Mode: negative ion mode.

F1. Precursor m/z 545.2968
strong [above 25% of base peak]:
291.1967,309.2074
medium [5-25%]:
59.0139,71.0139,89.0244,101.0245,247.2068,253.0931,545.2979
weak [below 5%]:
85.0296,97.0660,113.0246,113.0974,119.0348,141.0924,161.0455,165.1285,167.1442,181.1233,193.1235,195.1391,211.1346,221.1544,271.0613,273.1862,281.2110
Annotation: Ion C27H45O11-, likely [M-H]- of C27H46O11; structure open. Estimated probability 0.94. Collision energy 27.5.
Peak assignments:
545.2979 C27H45O11- (precursor)
309.2074 C18H29O4-
291.1967 C18H27O3-
253.0931 C9H17O8-
247.2068 C17H27O-
101.0245 C4H5O3-
89.0244 C3H5O3-
71.0139 C3H3O2-
59.0139 C2H3O2-

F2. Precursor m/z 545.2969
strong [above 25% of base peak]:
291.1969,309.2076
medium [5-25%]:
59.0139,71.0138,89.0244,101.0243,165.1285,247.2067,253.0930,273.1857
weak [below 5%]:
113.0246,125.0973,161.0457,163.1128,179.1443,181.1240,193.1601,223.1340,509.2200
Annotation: Ion formula C27H45O11-; adduct and structure open. Estimated probability 0.96. Collision energy 27.5.
Peak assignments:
309.2076 C18H29O4-
291.1969 C18H27O3-
273.1857 C18H25O2-
253.0930 C9H17O8-
247.2067 C17H27O-
223.1340 C13H19O3-
179.1443 C12H19O-
165.1285 C11H17O-
163.1128 C11H15O-
113.0246 C5H5O3-
101.0243 C4H5O3-
89.0244 C3H5O3-
71.0138 C3H3O2-
59.0139 C2H3O2-

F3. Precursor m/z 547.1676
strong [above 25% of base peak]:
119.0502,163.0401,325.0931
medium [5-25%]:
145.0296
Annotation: Ion C23H31O15-, likely [M+CH3COO]- of C21H28O13; structure open. Estimated probability 0.94. Collision energy 27.5.
Peak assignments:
325.0931 C15H17O8-
163.0401 C9H7O3-
145.0296 C9H5O2-
119.0502 C8H7O-
Possible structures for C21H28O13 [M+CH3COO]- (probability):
O=C(C=Cc1ccc(OC2OC(CO)C(O)C(O)C2O)cc1)OC1OC(CO)C(O)C(O)C1O (in silico) (0.14)
none of these (0.86)

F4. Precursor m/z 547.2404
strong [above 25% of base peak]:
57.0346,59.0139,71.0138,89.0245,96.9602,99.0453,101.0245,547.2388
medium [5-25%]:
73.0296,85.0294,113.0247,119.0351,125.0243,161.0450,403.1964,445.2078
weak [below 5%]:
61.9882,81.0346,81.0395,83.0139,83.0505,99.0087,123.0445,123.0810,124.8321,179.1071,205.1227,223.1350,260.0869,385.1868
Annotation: Ion C25H39O13-, likely [M-H]- of C25H40O13; structure open. Likely class: Saccharolipids. Estimated probability 0.98. Collision energy 27.5.
Peak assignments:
547.2388 C25H39O13- (precursor)
445.2078 C21H33O10-
403.1964 C19H31O9-
223.1350 C13H19O3-
205.1227 C13H17O2-
161.0450 C6H9O5-
125.0243 C6H5O3-
119.0351 C4H7O4-
113.0247 C5H5O3-
101.0245 C4H5O3-
99.0453 C5H7O2-
89.0245 C3H5O3-
85.0294 C4H5O2-
83.0139 C4H3O2-
81.0346 C5H5O-
73.0296 C3H5O2-
71.0138 C3H3O2-
59.0139 C2H3O2-
57.0346 C3H5O-

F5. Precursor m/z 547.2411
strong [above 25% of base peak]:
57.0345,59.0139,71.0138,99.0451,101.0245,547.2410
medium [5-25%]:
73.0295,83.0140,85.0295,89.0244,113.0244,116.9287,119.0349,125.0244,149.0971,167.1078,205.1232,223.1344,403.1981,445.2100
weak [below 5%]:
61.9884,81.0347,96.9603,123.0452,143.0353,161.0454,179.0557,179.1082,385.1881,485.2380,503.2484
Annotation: Ion C25H39O13-, likely [M-H]- of C25H40O13; structure open. Likely class: Saccharolipids. Estimated probability 0.99. Collision energy 27.5.
Peak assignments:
547.2410 C25H39O13- (precursor)
445.2100 C21H33O10-
403.1981 C19H31O9-
385.1881 C19H29O8-
223.1344 C13H19O3-
205.1232 C13H17O2-
167.1078 C10H15O2-
161.0454 C6H9O5-
149.0971 C10H13O-
143.0353 C6H7O4-
125.0244 C6H5O3-
119.0349 C4H7O4-
113.0244 C5H5O3-
101.0245 C4H5O3-
99.0451 C5H7O2-
89.0244 C3H5O3-
85.0295 C4H5O2-
83.0140 C4H3O2-
73.0295 C3H5O2-
71.0138 C3H3O2-
59.0139 C2H3O2-
57.0345 C3H5O-

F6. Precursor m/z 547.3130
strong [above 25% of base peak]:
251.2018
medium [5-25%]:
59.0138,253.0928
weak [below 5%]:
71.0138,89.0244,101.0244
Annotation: Ion formula probably C27H47O11-. Estimated probability 0.72. Collision energy 27.5.
Peak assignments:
253.0928 C9H17O8-
251.2018 C16H27O2-
59.0138 C2H3O2-

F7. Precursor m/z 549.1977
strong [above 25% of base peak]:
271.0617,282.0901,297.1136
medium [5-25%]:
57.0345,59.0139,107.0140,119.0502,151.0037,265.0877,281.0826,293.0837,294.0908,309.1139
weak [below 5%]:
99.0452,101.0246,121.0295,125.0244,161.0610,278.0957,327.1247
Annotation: Ion formula probably C27H33O12-. Estimated probability 0.89. Collision energy 27.5.
Peak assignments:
327.1247 C19H19O5-
309.1139 C19H17O4-
297.1136 C18H17O4-
294.0908 C18H14O4-•
282.0901 C17H14O4-•
281.0826 C17H13O4-
271.0617 C15H11O5-
265.0877 C17H13O3-
119.0502 C8H7O-
59.0139 C2H3O2-
57.0345 C3H5O-

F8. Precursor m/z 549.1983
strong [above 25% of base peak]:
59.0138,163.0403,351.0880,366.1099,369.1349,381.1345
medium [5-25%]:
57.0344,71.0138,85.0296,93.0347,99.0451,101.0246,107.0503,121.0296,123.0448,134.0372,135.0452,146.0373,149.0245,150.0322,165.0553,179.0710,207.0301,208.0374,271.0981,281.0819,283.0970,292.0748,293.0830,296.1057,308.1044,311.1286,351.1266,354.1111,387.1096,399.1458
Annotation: Ion formula probably C27H33O12-. Estimated probability 0.89. Collision energy 27.5.
Peak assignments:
399.1458 C22H23O7-
387.1096 C20H19O8-
381.1345 C22H21O6-
369.1349 C21H21O6-
366.1099 C21H18O6-•
354.1111 C20H18O6-•
311.1286 C19H19O4-
296.1057 C18H16O4-•
293.0830 C18H13O4-
292.0748 C18H12O4-•
283.0970 C17H15O4-
281.0819 C17H13O4-
271.0981 C16H15O4-
207.0301 C10H7O5-
179.0710 C10H11O3-
165.0553 C9H9O3-
163.0403 C9H7O3-
149.0245 C8H5O3-
135.0452 C8H7O2-
134.0372 C8H6O2-•
123.0448 C7H7O2-
121.0296 C7H5O2-
107.0503 C7H7O-
101.0246 C4H5O3-
99.0451 C5H7O2-
93.0347 C6H5O-
85.0296 C4H5O2-
71.0138 C3H3O2-
59.0138 C2H3O2-
57.0344 C3H5O-

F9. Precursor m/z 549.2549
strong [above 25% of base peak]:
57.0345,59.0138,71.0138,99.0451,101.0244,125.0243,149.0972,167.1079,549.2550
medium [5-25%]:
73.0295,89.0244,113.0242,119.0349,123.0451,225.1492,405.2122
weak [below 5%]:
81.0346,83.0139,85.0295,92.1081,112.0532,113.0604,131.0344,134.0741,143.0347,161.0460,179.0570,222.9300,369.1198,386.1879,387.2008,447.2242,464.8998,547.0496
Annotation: Ion formula C25H41O13-; adduct and structure open. Estimated probability 1.00. Collision energy 27.5.
Peak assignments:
549.2550 C25H41O13- (precursor)
447.2242 C21H35O10-
405.2122 C19H33O9-
225.1492 C13H21O3-
179.0570 C6H11O6-
167.1079 C10H15O2-
149.0972 C10H13O-
125.0243 C6H5O3-
123.0451 C7H7O2-
119.0349 C4H7O4-
113.0242 C5H5O3-
101.0244 C4H5O3-
99.0451 C5H7O2-
89.0244 C3H5O3-
73.0295 C3H5O2-
71.0138 C3H3O2-
59.0138 C2H3O2-
57.0345 C3H5O-

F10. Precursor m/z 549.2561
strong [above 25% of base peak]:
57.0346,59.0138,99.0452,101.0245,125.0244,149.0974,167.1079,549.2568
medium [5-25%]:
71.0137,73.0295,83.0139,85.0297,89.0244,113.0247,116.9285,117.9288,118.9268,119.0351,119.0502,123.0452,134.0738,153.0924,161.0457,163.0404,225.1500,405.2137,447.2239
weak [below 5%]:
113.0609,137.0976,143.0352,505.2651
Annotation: Ion C25H41O13-, likely [M-H]- of C25H42O13; structure open. Estimated probability 0.95. Collision energy 27.5.
Peak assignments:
549.2568 C25H41O13- (precursor)
505.2651 C24H41O11- (CO2 lost)
447.2239 C21H35O10-
405.2137 C19H33O9-
225.1500 C13H21O3-
167.1079 C10H15O2-
163.0404 C9H7O3-
161.0457 C6H9O5-
153.0924 C9H13O2-
149.0974 C10H13O-
143.0352 C6H7O4-
125.0244 C6H5O3-
123.0452 C7H7O2-
119.0502 C8H7O-
119.0351 C4H7O4-
113.0609 C6H9O2-
113.0247 C5H5O3-
101.0245 C4H5O3-
99.0452 C5H7O2-
89.0244 C3H5O3-
85.0297 C4H5O2-
83.0139 C4H3O2-
73.0295 C3H5O2-
71.0137 C3H3O2-
59.0138 C2H3O2-
57.0346 C3H5O-

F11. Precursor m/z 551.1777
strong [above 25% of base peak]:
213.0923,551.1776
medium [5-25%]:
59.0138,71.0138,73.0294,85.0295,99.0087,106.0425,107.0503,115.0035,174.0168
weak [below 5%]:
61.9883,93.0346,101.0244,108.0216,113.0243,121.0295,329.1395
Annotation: Ion C26H31O13-, likely [M-H]- of C26H32O13; structure open. Likely class: Stilbenes. Estimated probability 0.98. Collision energy 27.5.
Peak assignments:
551.1776 C26H31O13- (precursor)
213.0923 C14H13O2-
174.0168 C6H6O6-•
121.0295 C7H5O2-
115.0035 C4H3O4-
113.0243 C5H5O3-
107.0503 C7H7O-
106.0425 C7H6O-•
101.0244 C4H5O3-
99.0087 C4H3O3-
93.0346 C6H5O-
85.0295 C4H5O2-
73.0294 C3H5O2-
71.0138 C3H3O2-
59.0138 C2H3O2-
Possible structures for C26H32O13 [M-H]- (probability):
O=C(O)c1c(O)cccc1CCc1ccc(OC2OC(CO)C(O)C(O)C2OC2OCC(O)(CO)C2O)cc1 (in silico) (0.15)
none of these (0.85)

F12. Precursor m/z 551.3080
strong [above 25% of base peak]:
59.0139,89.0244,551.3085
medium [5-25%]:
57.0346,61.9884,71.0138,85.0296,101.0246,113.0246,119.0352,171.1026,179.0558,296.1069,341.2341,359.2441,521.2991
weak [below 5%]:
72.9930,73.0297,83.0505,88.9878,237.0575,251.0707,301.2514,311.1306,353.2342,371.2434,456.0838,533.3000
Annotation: Ion C26H47O12-, likely [M-H]- of C26H48O12; structure open. Likely class: Fatty Acyls. Estimated probability 0.93. Collision energy 27.5.
Peak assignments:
551.3085 C26H47O12- (precursor)
521.2991 C25H45O11- (CH2O lost)
359.2441 C19H35O6-
353.2342 C20H33O5-
341.2341 C19H33O5-
296.1069 C18H16O4-•
251.0707 C16H11O3-
179.0558 C6H11O6-
171.1026 C9H15O3-
119.0352 C4H7O4-
113.0246 C5H5O3-
101.0246 C4H5O3-
89.0244 C3H5O3-
85.0296 C4H5O2-
71.0138 C3H3O2-
59.0139 C2H3O2-
57.0346 C3H5O-

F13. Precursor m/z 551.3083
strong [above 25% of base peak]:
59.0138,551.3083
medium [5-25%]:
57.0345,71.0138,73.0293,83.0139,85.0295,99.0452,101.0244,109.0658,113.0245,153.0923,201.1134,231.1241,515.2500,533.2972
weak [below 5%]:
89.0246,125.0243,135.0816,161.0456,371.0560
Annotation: Ion C26H47O12-, likely [M-H]- of C26H48O12; structure open. Likely class: Fatty Acyls. Estimated probability 0.94. Collision energy 27.5.
Peak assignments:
551.3083 C26H47O12- (precursor)
533.2972 C26H45O11- (H2O lost)
231.1241 C11H19O5-
201.1134 C10H17O4-
153.0923 C9H13O2-
135.0816 C9H11O-
125.0243 C6H5O3-
113.0245 C5H5O3-
109.0658 C7H9O-
101.0244 C4H5O3-
99.0452 C5H7O2-
89.0246 C3H5O3-
85.0295 C4H5O2-
83.0139 C4H3O2-
73.0293 C3H5O2-
71.0138 C3H3O2-
59.0138 C2H3O2-
57.0345 C3H5O-

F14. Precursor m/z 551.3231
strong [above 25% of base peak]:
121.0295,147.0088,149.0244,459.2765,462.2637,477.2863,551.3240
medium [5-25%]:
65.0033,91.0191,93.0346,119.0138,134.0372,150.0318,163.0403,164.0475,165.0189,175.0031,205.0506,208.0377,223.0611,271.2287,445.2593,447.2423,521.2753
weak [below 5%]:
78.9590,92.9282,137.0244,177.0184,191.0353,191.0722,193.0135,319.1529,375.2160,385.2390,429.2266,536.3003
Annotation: Ion formula C30H47O9-; adduct and structure open. Likely class: Cinnamic acids and derivatives. Estimated probability 1.00. Collision energy 27.5.
Peak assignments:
551.3240 C30H47O9- (precursor)
521.2753 C28H41O9- (C2H6 lost)
477.2863 C27H41O7- (C3H6O2 lost)
462.2637 C26H38O7-•
459.2765 C27H39O6- (C3H8O3 lost)
445.2593 C26H37O6-
271.2287 C16H31O3-
223.0611 C11H11O5-
205.0506 C11H9O4-
165.0189 C8H5O4-
164.0475 C9H8O3-•
163.0403 C9H7O3-
149.0244 C8H5O3-
134.0372 C8H6O2-•
121.0295 C7H5O2-
93.0346 C6H5O-
65.0033 C4HO-

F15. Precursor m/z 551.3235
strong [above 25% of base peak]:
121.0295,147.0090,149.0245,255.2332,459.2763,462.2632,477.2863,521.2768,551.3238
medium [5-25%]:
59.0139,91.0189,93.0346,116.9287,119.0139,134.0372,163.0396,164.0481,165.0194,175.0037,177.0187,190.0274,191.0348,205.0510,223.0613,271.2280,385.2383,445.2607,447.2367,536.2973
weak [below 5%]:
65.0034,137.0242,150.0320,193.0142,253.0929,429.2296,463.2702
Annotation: Ion formula C30H47O9-; adduct and structure open. Likely class: Cinnamic acids and derivatives. Estimated probability 1.00. Collision energy 27.5.
Peak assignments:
551.3238 C30H47O9- (precursor)
521.2768 C28H41O9- (C2H6 lost)
477.2863 C27H41O7- (C3H6O2 lost)
463.2702 C26H39O7- (C4H8O2 lost)
462.2632 C26H38O7-•
459.2763 C27H39O6- (C3H8O3 lost)
445.2607 C26H37O6-
385.2383 C24H33O4-
271.2280 C16H31O3-
255.2332 C16H31O2-
253.0929 C9H17O8-
223.0613 C11H11O5-
205.0510 C11H9O4-
193.0142 C9H5O5-
191.0348 C10H7O4-
190.0274 C10H6O4-•
177.0187 C9H5O4-
165.0194 C8H5O4-
163.0396 C9H7O3-
149.0245 C8H5O3-
137.0242 C7H5O3-
121.0295 C7H5O2-
93.0346 C6H5O-
65.0034 C4HO-
59.0139 C2H3O2-

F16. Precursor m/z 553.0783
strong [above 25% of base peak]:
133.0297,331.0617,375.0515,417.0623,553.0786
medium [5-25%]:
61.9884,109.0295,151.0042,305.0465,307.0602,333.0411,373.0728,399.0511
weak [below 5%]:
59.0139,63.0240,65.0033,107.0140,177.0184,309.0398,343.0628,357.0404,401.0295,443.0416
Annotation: Ion C30H17O11-, likely [M-H]- of C30H18O11; structure open. Likely class: Flavonoids. Estimated probability 0.98. Collision energy 27.5.
Peak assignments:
553.0786 C30H17O11- (precursor)
417.0623 C23H13O8-
375.0515 C21H11O7-
373.0728 C22H13O6-
331.0617 C20H11O5-
309.0398 C17H9O6-
307.0602 C18H11O5-
133.0297 C8H5O2-
109.0295 C6H5O2-
65.0033 C4HO-
63.0240 C5H3-

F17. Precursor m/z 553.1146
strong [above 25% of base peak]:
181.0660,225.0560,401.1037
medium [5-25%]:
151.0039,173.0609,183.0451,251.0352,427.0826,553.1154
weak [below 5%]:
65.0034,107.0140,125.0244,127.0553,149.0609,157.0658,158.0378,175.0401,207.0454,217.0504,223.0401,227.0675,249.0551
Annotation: Ion C31H21O10-, likely [M-H]- of C31H22O10; structure open. Estimated probability 0.99. Collision energy 27.5.
Peak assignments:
553.1154 C31H21O10- (precursor)
427.0826 C25H15O7-
401.1037 C24H17O6-
225.0560 C14H9O3-
183.0451 C12H7O2-
181.0660 C13H9O-
173.0609 C11H9O2-
157.0658 C11H9O-
125.0244 C6H5O3-
Possible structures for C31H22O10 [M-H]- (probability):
2,3-Dihydropodocarpusflavone A, COc1ccc(-c2cc(=O)c3c(O)cc(O)c(-c4cc(C5CC(=O)c6c(O)cc(O)cc6O5)ccc4O)c3o2)cc1 (0.21)
none of these (0.79)

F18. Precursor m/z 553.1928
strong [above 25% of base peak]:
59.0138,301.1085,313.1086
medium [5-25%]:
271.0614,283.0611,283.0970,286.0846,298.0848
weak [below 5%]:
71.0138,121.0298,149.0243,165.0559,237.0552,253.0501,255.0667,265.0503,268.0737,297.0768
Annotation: Ion C26H33O13-, likely [M+CH3COO]- of C24H30O11; structure open. Estimated probability 0.86. Collision energy 27.5.
Peak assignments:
313.1086 C18H17O5-
301.1085 C17H17O5-
298.0848 C17H14O5-•
286.0846 C16H14O5-•
283.0970 C17H15O4-
283.0611 C16H11O5-
271.0614 C15H11O5-
255.0667 C15H11O4-
59.0138 C2H3O2-

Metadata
Study organism: Cycas revoluta
MS platform: Q Exactive
Dataset: Reference metabolome of Cycas revoluta, several tissues, redundant spectra removed
